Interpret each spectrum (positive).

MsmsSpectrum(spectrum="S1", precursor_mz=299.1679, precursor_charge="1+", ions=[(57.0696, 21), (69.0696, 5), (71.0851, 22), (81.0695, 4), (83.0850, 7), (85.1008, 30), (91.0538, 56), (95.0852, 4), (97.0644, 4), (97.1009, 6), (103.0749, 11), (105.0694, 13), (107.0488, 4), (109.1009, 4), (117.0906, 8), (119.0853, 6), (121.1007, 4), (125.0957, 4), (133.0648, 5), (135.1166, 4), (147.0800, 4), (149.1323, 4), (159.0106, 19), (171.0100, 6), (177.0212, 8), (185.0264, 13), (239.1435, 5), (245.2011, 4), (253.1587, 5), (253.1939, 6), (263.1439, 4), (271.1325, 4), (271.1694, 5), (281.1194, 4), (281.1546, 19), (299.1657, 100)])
Composition C16H27O3S+; not identified further. Likely class: Benzene and substituted derivatives. RT 1 s.
Annotated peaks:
57.0696 C4H9+
69.0696 C5H9+
71.0851 C5H11+
81.0695 C6H9+
83.0850 C6H11+
85.1008 C6H13+
91.0538 C7H7+
95.0852 C7H11+
97.0644 C6H9O+
97.1009 C7H13+
103.0749 C5H11O2+
105.0694 C8H9+
107.0488 C7H7O+
109.1009 C8H13+
117.0906 C6H13O2+
119.0853 C9H11+
121.1007 C9H13+
125.0957 C8H13O+
133.0648 C9H9O+
135.1166 C10H15+
147.0800 C10H11O+
149.1323 C11H17+
159.0106 C6H7O3S+
171.0100 C7H7O3S+
185.0264 C8H9O3S+
299.1657 C16H27O3S+ precursor

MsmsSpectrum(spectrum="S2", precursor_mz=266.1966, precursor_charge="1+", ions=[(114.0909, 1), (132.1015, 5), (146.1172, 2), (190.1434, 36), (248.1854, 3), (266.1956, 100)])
Tentative composition C12H28NO5+. RT 40 s.
Annotated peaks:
114.0909 C6H12NO+
132.1015 C6H14NO2+
146.1172 C7H16NO2+
190.1434 C9H20NO3+
248.1854 C12H26NO4+
266.1956 C12H28NO5+ precursor

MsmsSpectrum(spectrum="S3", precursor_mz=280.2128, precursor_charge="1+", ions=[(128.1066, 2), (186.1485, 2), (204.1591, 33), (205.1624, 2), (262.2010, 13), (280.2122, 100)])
Likely formula C13H29NO5 ([M+H]+, ion C13H30NO5+). RT 40 s.
Annotated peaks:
128.1066 C7H14NO+
186.1485 C10H20NO2+
204.1591 C10H22NO3+
262.2010 C13H28NO4+
280.2122 C13H30NO5+ precursor

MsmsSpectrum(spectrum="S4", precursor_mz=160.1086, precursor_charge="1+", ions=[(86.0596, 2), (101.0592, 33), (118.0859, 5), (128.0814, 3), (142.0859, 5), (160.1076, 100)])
Likely formula C6H13N3O2 ([M+H]+, ion C6H14N3O2+). Likely class: Carboxylic acids and derivatives. RT 56 s.
Chance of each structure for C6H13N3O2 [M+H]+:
Guanidinobutyric acid methyl ester, COC(=O)CCCNC(=N)N, p=0.37
delta-guanidinovaleric acid, N=C(N)NCCCCC(=O)O, p=0.07
something else, p=0.56
Annotated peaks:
86.0596 C4H8NO+
101.0592 C5H9O2+
118.0859 C5H12NO2+
128.0814 C5H10N3O+
160.1076 C6H14N3O2+ precursor

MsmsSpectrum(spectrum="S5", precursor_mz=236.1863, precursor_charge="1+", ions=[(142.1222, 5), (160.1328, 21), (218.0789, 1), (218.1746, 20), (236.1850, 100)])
Likely formula C11H25NO4 ([M+H]+, ion C11H26NO4+). Likely class: Organooxygen compounds. RT 57 s.
Annotated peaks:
142.1222 C8H16NO+
160.1328 C8H18NO2+
218.1746 C11H24NO3+
236.1850 C11H26NO4+ precursor

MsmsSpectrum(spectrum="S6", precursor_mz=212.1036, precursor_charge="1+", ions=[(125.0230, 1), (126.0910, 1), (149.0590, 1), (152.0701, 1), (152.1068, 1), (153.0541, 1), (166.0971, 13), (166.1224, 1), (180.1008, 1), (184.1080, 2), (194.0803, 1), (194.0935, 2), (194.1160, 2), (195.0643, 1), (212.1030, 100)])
Likely formula C9H13N3O3 ([M+H]+, ion C9H14N3O3+). RT 57 s.
Annotated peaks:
125.0230 C6H5O3+
126.0910 C7H12NO+
152.0701 C8H10NO2+
153.0541 C8H9O3+
166.0971 C8H12N3O+
184.1080 C8H14N3O2+
212.1030 C9H14N3O3+ precursor

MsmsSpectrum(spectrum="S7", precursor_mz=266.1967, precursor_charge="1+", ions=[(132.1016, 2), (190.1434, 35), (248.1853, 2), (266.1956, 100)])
Likely formula C12H27NO5 ([M+H]+, ion C12H28NO5+). RT 63 s.
Chance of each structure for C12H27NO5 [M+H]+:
CC(O)COCCN(CCO)CCOCC(C)O (in silico), p=0.15
OCCCOCCN(CCO)CCOCCCO (in silico), p=0.05
something else, p=0.80
Annotated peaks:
132.1016 C6H14NO2+
190.1434 C9H20NO3+
248.1853 C12H26NO4+
266.1956 C12H28NO5+ precursor

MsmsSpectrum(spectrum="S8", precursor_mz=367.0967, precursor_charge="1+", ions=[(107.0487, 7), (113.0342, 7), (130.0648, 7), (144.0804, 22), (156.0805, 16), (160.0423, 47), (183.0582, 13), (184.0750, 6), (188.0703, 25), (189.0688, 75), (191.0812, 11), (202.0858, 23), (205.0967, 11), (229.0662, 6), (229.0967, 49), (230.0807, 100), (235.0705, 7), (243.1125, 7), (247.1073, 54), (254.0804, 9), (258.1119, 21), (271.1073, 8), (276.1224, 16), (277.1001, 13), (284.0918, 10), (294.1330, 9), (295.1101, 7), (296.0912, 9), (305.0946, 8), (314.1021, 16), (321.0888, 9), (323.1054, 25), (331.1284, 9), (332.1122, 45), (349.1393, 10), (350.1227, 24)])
Likely formula C16H18N2O6S ([M+H]+, ion C16H19N2O6S+). RT 69 s.
Annotated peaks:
107.0487 C7H7O+
113.0342 C4H5N2O2+
130.0648 C9H8N+
144.0804 C10H10N+
156.0805 C11H10N+
160.0423 C6H10NO2S+
183.0582 C8H11N2OS+
184.0750 C12H10NO+
188.0703 C11H10NO2+
191.0812 C10H11N2O2+
202.0858 C12H12NO2+
205.0967 C11H13N2O2+
229.0967 C13H13N2O2+
230.0807 C13H12NO3+
235.0705 C11H11N2O4+
243.1125 C14H15N2O2+
247.1073 C13H15N2O3+
254.0804 C15H12NO3+
258.1119 C15H16NO3+
271.1073 C15H15N2O3+
276.1224 C15H18NO4+
277.1001 C14H17N2O2S+
284.0918 C16H14NO4+
295.1101 C14H19N2O3S+
305.0946 C15H17N2O3S+
321.0888 C15H17N2O4S+
323.1054 C15H19N2O4S+

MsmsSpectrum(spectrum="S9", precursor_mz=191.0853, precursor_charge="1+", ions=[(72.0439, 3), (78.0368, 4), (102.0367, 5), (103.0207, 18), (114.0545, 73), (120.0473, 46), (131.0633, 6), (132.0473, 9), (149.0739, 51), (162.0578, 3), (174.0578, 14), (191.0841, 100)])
Likely formula C7H14N2O2S ([M+H]+, ion C7H15N2O2S+). Likely class: Carboxylic acids and derivatives. RT 73 s.
Chance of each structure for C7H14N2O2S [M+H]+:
S-[2-(3-aminopropanoylamino)ethyl] ethanethioate, CC(=O)SCCNC(=O)CCN, p=0.38
CC(=O)NCCC(=O)SCCN (in silico), p=0.04
something else, p=0.58
Annotated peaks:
72.0439 C3H6NO+
78.0368 C2H8NS+
102.0367 C4H8NS+
103.0207 C4H7OS+
114.0545 C5H8NO2+
120.0473 C4H10NOS+
131.0633 C5H11N2S+
132.0473 C5H10NOS+
149.0739 C5H13N2OS+
162.0578 C6H12NO2S+
174.0578 C7H12NO2S+
191.0841 C7H15N2O2S+ precursor

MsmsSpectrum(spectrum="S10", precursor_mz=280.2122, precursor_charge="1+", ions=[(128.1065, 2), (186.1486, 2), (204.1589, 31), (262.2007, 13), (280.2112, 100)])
Likely formula C13H29NO5 ([M+H]+, ion C13H30NO5+). RT 76 s.
Annotated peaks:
128.1065 C7H14NO+
186.1486 C10H20NO2+
204.1589 C10H22NO3+
262.2007 C13H28NO4+
280.2112 C13H30NO5+ precursor

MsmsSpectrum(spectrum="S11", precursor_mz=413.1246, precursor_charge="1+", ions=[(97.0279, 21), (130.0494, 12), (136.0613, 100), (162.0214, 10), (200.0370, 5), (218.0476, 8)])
Likely formula C15H20N6O6S ([M+H]+, ion C15H21N6O6S+). Likely class: 5'-deoxyribonucleosides. RT 79 s.
Chance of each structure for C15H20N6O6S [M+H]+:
CC(=O)NC(CSCC1OC(n2cnc3c(N)ncnc32)C(O)C1O)C(=O)O (in silico), p=0.22
something else, p=0.78
Annotated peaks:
97.0279 C5H5O2+
130.0494 C5H8NO3+
136.0613 C5H6N5+
162.0214 C5H8NO3S+
200.0370 C8H10NO3S+
218.0476 C8H12NO4S+

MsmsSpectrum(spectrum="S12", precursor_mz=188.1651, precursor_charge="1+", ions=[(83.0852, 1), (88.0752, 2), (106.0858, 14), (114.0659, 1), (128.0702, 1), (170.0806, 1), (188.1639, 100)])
Likely formula C10H21NO2 ([M+H]+, ion C10H22NO2+). RT 99 s.
Chance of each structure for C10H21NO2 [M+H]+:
Cyclohexyldiethanolamine, OCCN(CCO)C1CCCCC1, p=0.28
something else, p=0.72
Annotated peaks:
83.0852 C6H11+
88.0752 C4H10NO+
106.0858 C4H12NO2+
188.1639 C10H22NO2+ precursor

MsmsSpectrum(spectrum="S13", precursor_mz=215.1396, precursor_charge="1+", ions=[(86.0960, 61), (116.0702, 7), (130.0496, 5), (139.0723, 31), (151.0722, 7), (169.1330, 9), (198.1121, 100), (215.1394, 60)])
Likely formula C10H18N2O3 ([M+H]+, ion C10H19N2O3+). Likely class: Carboxylic acids and derivatives. RT 111 s.
Chance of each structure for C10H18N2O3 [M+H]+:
2-amino-5-oxo-5-piperidin-1-ylpentanoic acid, NC(CCC(=O)N1CCCCC1)C(=O)O (in silico), p=0.13
something else, p=0.87
Annotated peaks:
86.0960 C5H12N+
116.0702 C5H10NO2+
130.0496 C5H8NO3+
169.1330 C9H17N2O+
198.1121 C10H16NO3+
215.1394 C10H19N2O3+ precursor

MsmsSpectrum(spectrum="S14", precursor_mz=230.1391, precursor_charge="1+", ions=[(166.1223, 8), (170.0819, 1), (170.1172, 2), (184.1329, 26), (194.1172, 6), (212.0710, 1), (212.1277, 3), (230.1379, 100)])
Likely formula C11H19NO4 ([M+H]+, ion C11H20NO4+). Likely class: Carboxylic acids and derivatives. RT 122 s.
Chance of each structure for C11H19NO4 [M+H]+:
1-(5-carboxypentyl)pyrrolidine-2-carboxylic acid, O=C(O)CCCCCN1CCCC1C(=O)O, p=0.24
CC(C)CC(C(=O)O)N1CCCC1C(=O)O, p=0.13
O=C(O)CCCC(NC1CCCC1)C(=O)O, p=0.05
C=CCCCNC(CCCC(=O)O)C(=O)O (in silico), p=0.03
something else, p=0.55
Annotated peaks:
166.1223 C10H16NO+
170.1172 C9H16NO2+
184.1329 C10H18NO2+
194.1172 C11H16NO2+
212.1277 C11H18NO3+
230.1379 C11H20NO4+ precursor

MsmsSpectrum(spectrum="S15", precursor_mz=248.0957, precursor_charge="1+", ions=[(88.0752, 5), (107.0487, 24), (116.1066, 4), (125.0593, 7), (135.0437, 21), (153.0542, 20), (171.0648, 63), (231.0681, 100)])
Tentative composition C10H18NO4S+. RT 125 s.
Annotated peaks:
107.0487 C7H7O+
125.0593 C7H9O2+
135.0437 C8H7O2+
153.0542 C8H9O3+
171.0648 C8H11O4+
231.0681 C10H15O4S+

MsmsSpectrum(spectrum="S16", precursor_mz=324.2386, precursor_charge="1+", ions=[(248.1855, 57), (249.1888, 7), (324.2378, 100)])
Likely formula C15H33NO6 ([M+H]+, ion C15H34NO6+). Likely class: Organonitrogen compounds. RT 136 s.
Chance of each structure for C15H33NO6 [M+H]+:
CC(O)COCCN(CCOCC(C)O)CCOCC(C)O, p=0.28
Tris(2-(2-methoxyethoxy)ethyl)amine, COCCOCCN(CCOCCOC)CCOCCOC, p=0.19
OCCCOCCN(CCOCCCO)CCOCCCO, p=0.11
CC(CO)OCCN(CCOC(C)CO)CCOC(C)CO, p=0.09
something else, p=0.33
Annotated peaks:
248.1855 C12H26NO4+
324.2378 C15H34NO6+ precursor

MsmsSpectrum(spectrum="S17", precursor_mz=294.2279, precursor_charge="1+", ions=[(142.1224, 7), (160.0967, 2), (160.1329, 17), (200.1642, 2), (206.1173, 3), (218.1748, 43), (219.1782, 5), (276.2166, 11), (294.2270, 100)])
Likely formula C14H31NO5 ([M+H]+, ion C14H32NO5+). RT 141 s.
Annotated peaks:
142.1224 C8H16NO+
160.0967 C7H14NO3+
160.1329 C8H18NO2+
200.1642 C11H22NO2+
218.1748 C11H24NO3+
276.2166 C14H30NO4+
294.2270 C14H32NO5+ precursor

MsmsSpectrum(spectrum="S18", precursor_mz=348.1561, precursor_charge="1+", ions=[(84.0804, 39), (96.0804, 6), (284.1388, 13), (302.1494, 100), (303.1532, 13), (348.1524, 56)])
Likely formula C17H21N3O5 ([M+H]+, ion C17H22N3O5+). RT 145 s.
Annotated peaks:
84.0804 C5H10N+
96.0804 C6H10N+
284.1388 C16H18N3O2+
302.1494 C16H20N3O3+
348.1524 C17H22N3O5+ precursor

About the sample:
Source given for the study: environmental samples
Instrument: LTQ Orbitrap Elite
Setting: river water (Tijuana River)
Site: Tijuana River
Latitude and longitude as deposited: 32.55 N, 117.08 W
Method: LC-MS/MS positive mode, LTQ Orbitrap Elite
Material: seawater or river water
Extract: PPL solid-phase extraction
Dataset: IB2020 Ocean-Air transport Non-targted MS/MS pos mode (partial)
